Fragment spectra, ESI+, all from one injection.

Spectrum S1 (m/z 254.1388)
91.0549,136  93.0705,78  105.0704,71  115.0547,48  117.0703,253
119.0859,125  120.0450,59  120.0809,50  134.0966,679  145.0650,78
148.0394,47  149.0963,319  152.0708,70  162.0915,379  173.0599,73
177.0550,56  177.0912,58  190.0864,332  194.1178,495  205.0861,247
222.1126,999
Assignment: C13H20NO4+; most likely C13H19NO4 as [M+H]+. No structure assigned. Estimated probability 0.97. Collision energy 27.5.
Peak assignments: 222.1126 = C12H16NO3+; 205.0861 = C12H13O3+; 194.1178 = C11H16NO2+; 190.0864 = C11H12NO2+; 177.0912 = C11H13O2+; 177.0550 = C10H9O3+; 173.0599 = C11H9O2+; 162.0915 = C10H12NO+; 152.0708 = C8H10NO2+; 149.0963 = C10H13O+; 145.0650 = C10H9O+; 134.0966 = C9H12N+; 120.0809 = C8H10N+; 120.0450 = C7H6NO+; 119.0859 = C9H11+; 117.0703 = C9H9+; 115.0547 = C9H7+; 105.0704 = C8H9+; 93.0705 = C7H9+; 91.0549 = C7H7+

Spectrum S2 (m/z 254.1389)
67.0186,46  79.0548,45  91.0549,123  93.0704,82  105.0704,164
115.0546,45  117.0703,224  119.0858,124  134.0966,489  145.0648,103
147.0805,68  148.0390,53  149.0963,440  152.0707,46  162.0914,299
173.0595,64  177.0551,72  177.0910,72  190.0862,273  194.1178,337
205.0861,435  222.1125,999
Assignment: C13H20NO4+; most likely C13H19NO4 as [M+H]+. No structure assigned. Estimated probability 0.97. Collision energy 27.5.
Peak assignments: 222.1125 = C12H16NO3+; 205.0861 = C12H13O3+; 194.1178 = C11H16NO2+; 190.0862 = C11H12NO2+; 177.0910 = C11H13O2+; 177.0551 = C10H9O3+; 173.0595 = C11H9O2+; 162.0914 = C10H12NO+; 152.0707 = C8H10NO2+; 149.0963 = C10H13O+; 147.0805 = C10H11O+; 145.0648 = C10H9O+; 134.0966 = C9H12N+; 119.0858 = C9H11+; 117.0703 = C9H9+; 115.0546 = C9H7+; 105.0704 = C8H9+; 93.0704 = C7H9+; 91.0549 = C7H7+; 79.0548 = C6H7+; 67.0186 = C4H3O+

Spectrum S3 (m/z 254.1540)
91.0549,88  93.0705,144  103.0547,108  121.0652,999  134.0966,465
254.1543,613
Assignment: The ion is C17H20NO+. Estimated probability 0.99. Collision energy 27.5.
Peak assignments: 254.1543 = C17H20NO+ precursor; 134.0966 = C9H12N+; 121.0652 = C8H9O+; 103.0547 = C8H7+; 93.0705 = C7H9+; 91.0549 = C7H7+

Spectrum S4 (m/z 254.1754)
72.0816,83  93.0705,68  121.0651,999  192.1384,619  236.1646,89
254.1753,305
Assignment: C14H24NO3+; most likely C14H23NO3 as [M+H]+. No structure assigned. Likely class: Phenols. Estimated probability 0.99. Collision energy 27.5.
Peak assignments: 254.1753 = C14H24NO3+ precursor; 236.1646 = C14H22NO2+; 192.1384 = C12H18NO+; 121.0651 = C8H9O+; 93.0705 = C7H9+; 72.0816 = C4H10N+

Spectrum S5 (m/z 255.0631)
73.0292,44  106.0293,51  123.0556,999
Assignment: Not annotated. Collision energy 27.5.

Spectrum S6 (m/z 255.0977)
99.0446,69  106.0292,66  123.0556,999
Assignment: Nicotinamide riboside, C11H15N2O5, [M]+, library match (level 2). SMILES NC(=O)c1ccc[n+](C2OC(CO)C(O)C2O)c1. Collision energy 27.5.
Peak assignments: 123.0556 = C6H7N2O+; 106.0292 = C6H4NO+

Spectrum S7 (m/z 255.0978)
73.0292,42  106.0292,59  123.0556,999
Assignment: [M]+ of Nicotinamide riboside (C11H15N2O5); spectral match. NC(=O)c1ccc[n+](C2OC(CO)C(O)C2O)c1. Collision energy 27.5.
Peak assignments: 123.0556 = C6H7N2O+; 106.0292 = C6H4NO+; 73.0292 = C3H5O2+

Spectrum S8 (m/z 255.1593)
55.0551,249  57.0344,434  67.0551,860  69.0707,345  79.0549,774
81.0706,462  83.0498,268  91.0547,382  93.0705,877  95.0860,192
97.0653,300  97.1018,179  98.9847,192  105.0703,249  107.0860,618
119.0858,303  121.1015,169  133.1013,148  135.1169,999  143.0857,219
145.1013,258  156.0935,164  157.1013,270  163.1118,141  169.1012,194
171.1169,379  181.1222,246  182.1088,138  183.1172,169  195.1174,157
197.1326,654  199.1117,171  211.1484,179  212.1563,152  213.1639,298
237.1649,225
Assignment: The ion is C14H23O4+. Estimated probability 0.99. Collision energy 27.5.
Peak assignments: 183.1172 = C14H15+; 182.1088 = C14H14+•; 181.1222 = C11H17O2+; 171.1169 = C13H15+; 169.1012 = C13H13+; 163.1118 = C11H15O+; 157.1013 = C12H13+; 156.0935 = C12H12+•; 145.1013 = C11H13+; 143.0857 = C11H11+; 135.1169 = C10H15+; 133.1013 = C10H13+; 121.1015 = C9H13+; 119.0858 = C9H11+; 107.0860 = C8H11+; 105.0703 = C8H9+; 97.1018 = C7H13+; 97.0653 = C6H9O+; 95.0860 = C7H11+; 93.0705 = C7H9+; 91.0547 = C7H7+; 83.0498 = C5H7O+; 81.0706 = C6H9+; 79.0549 = C6H7+; 69.0707 = C5H9+; 67.0551 = C5H7+; 57.0344 = C3H5O+; 55.0551 = C4H7+

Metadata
Source given for the study: Sedum alfredii
Instrument: Q Exactive
Dataset: Reference metabolome of Sedum alfredii, several tissues, redundant spectra removed
